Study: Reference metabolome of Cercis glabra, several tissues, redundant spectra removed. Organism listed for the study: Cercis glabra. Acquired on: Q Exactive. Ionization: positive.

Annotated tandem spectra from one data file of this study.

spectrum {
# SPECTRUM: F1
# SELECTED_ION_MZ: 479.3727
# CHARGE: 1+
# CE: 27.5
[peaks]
mass 129.0544, relInt 498, label C6H9O3+ | mass 127.0756, relInt 579, label C7H11O2+ | mass 121.1011, relInt 316, label C9H13+ | mass 107.0858, relInt 534, label C8H11+ | mass 101.0602, relInt 480, label C5H9O2+
mass 95.0858, relInt 389, label C7H11+ | mass 93.0703, relInt 569, label C7H9+ | mass 85.1016, relInt 378, label C6H13+ | mass 81.0704, relInt 555, label C6H9+ | mass 79.0546, relInt 303, label C6H7+
mass 71.0861, relInt 739, label C5H11+ | mass 69.0706, relInt 574, label C5H9+ | mass 57.0706, relInt 999, label C4H9+ | mass 55.0550, relInt 391, label C4H7+
}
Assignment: Ion C29H51O5+; neutral C29H50O5, RDBE 5; structure open.

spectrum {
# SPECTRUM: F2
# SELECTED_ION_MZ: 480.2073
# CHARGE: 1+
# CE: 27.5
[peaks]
mass 265.1068, relInt 73 | mass 247.0964, relInt 90, label C14H15O4+ | mass 205.0852, relInt 105, label C12H13O3+ | mass 187.0750, relInt 199, label C12H11O2+ | mass 163.0606, relInt 66, label C6H11O5+
mass 145.0495, relInt 244, label C6H9O4+ | mass 127.0389, relInt 201, label C6H7O3+ | mass 121.0648, relInt 583, label C8H9O+ | mass 109.0286, relInt 93, label C6H5O2+ | mass 97.0287, relInt 253, label C5H5O2+
mass 85.0289, relInt 999, label C4H5O2+ | mass 81.0341, relInt 102, label C5H5O+ | mass 69.0342, relInt 201, label C4H5O+ | mass 61.0291, relInt 121, label C2H5O2+
}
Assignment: Likely formula C20H30O12 ([M+NH4]+, ion C20H34NO12+).

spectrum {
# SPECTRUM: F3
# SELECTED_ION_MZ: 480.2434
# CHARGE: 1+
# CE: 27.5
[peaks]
mass 334.0630, relInt 162 | mass 283.1535, relInt 999, label C15H23O5+ (loss of C6H15NO6) | mass 163.1115, relInt 311, label C11H15O+ | mass 145.1009, relInt 170, label C11H13+ | mass 135.1168, relInt 164, label C10H15+
mass 107.0857, relInt 178, label C8H11+ | mass 93.0702, relInt 286, label C7H9+ | mass 85.0290, relInt 151, label C4H5O2+ | mass 83.0496, relInt 148, label C5H7O+ | mass 83.0132, relInt 139, label C4H3O2+
mass 81.0704, relInt 259, label C6H9+ | mass 79.0547, relInt 161, label C6H7+ | mass 67.0549, relInt 148, label C5H7+ | mass 55.0550, relInt 184, label C4H7+
}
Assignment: Likely formula C21H34O11 ([M+NH4]+, ion C21H38NO11+).

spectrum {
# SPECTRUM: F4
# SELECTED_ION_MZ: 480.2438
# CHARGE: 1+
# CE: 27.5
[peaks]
mass 318.0681, relInt 180 | mass 283.1535, relInt 999, label C15H23O5+ (loss of C6H15NO6) | mass 227.1271, relInt 555, label C12H19O4+ | mass 163.1113, relInt 486, label C11H15O+ | mass 145.1012, relInt 225, label C11H13+
mass 135.1165, relInt 350, label C10H15+ | mass 125.0596, relInt 204, label C7H9O2+ | mass 107.0856, relInt 247, label C8H11+ | mass 95.0859, relInt 299, label C7H11+ | mass 93.0701, relInt 318, label C7H9+
mass 85.0290, relInt 243, label C4H5O2+ | mass 81.0705, relInt 255, label C6H9+ | mass 79.0548, relInt 160, label C6H7+ | mass 67.0550, relInt 149, label C5H7+
}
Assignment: Likely formula C21H34O11 ([M+NH4]+, ion C21H38NO11+).

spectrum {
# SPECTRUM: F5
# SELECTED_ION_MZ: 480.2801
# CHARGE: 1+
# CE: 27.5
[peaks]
mass 151.1117, relInt 133 | mass 137.1324, relInt 178, label C10H17+ | mass 129.0545, relInt 214, label C6H9O3+ | mass 123.1169, relInt 209, label C9H15+ | mass 115.0390, relInt 122, label C5H7O3+
mass 97.0288, relInt 251, label C5H5O2+ | mass 95.0859, relInt 330, label C7H11+ | mass 85.0289, relInt 903, label C4H5O2+ | mass 81.0704, relInt 999, label C6H9+ | mass 73.0290, relInt 337, label C3H5O2+
mass 71.0498, relInt 617, label C4H7O+ | mass 69.0706, relInt 306, label C5H9+ | mass 69.0342, relInt 215, label C4H5O+ | mass 57.0343, relInt 260, label C3H5O+
}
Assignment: Level 3: related to the [M+NH4]+ ion of Linalyl beta-vicianoside, C=CC(C)(CCC=C(C)C)OC1OC(COC2OCC(O)C(O)C2O)C(O)C(O)C1O, with +CH2 (+14.0157 Da). 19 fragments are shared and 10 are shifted. Ion C22H42NO10+, neutral C22H38O10. The link is tentative.

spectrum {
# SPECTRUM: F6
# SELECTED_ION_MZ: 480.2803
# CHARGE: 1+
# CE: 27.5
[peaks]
mass 147.0650, relInt 36, label C6H11O4+ | mass 137.1324, relInt 116, label C10H17+ | mass 129.0546, relInt 96, label C6H9O3+ | mass 109.1014, relInt 48, label C8H13+ | mass 95.0859, relInt 164, label C7H11+
mass 93.0701, relInt 36, label C7H9+ | mass 85.0289, relInt 389, label C4H5O2+ | mass 83.0497, relInt 42, label C5H7O+ | mass 81.0704, relInt 999, label C6H9+ | mass 79.0548, relInt 63, label C6H7+
mass 71.0498, relInt 309, label C4H7O+ | mass 69.0705, relInt 36, label C5H9+ | mass 67.0549, relInt 41, label C5H7+ | mass 57.0343, relInt 56, label C3H5O+
}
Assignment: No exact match. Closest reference: Linalyl beta-vicianoside, C=CC(C)(CCC=C(C)C)OC1OC(COC2OCC(O)C(O)C2O)C(O)C(O)C1O ([M+NH4]+ 466.2647), shifted by +14.0157 (+CH2). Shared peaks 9, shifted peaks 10. Ion C22H42NO10+, neutral C22H38O10. Treat the relationship as a lead only.

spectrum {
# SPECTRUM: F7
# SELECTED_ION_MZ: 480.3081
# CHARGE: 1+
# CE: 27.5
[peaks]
mass 339.2888, relInt 999, label C21H39O3+ (loss of C2H8NO4P) | mass 149.0593, relInt 281, label C9H9O2+ | mass 139.0755, relInt 151, label C8H11O2+ | mass 121.1012, relInt 139, label C9H13+ | mass 109.1017, relInt 140, label C8H13+
mass 95.0857, relInt 299, label C7H11+ | mass 93.0703, relInt 181, label C7H9+ | mass 83.0861, relInt 152, label C6H11+ | mass 83.0497, relInt 154, label C5H7O+ | mass 81.0704, relInt 308, label C6H9+
mass 69.0705, relInt 343, label C5H9+ | mass 67.0549, relInt 194, label C5H7+ | mass 62.0608, relInt 267, label C2H8NO+ | mass 55.0550, relInt 281, label C4H7+
}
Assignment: [M+H]+ of LPE 18:1, C23H46NO7P (rule-based lipid annotation).

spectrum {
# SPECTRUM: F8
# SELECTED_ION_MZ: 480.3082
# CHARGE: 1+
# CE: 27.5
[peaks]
mass 461.3624, relInt 247 | mass 339.2894, relInt 999, label C21H39O3+ (loss of C2H8NO4P) | mass 149.0595, relInt 323, label C9H9O2+ | mass 107.0858, relInt 350, label C8H11+ | mass 95.0858, relInt 475, label C7H11+
mass 93.0703, relInt 498, label C7H9+ | mass 91.0545, relInt 253, label C7H7+ | mass 83.0860, relInt 314, label C6H11+ | mass 81.0703, relInt 589, label C6H9+ | mass 79.0547, relInt 251, label C6H7+
mass 69.0706, relInt 616, label C5H9+ | mass 67.0549, relInt 410, label C5H7+ | mass 62.0607, relInt 308, label C2H8NO+ | mass 55.0550, relInt 472, label C4H7+
}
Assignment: lysophosphatidylethanolamine; LPE 18:1; C23H46NO7P; [M+H]+.
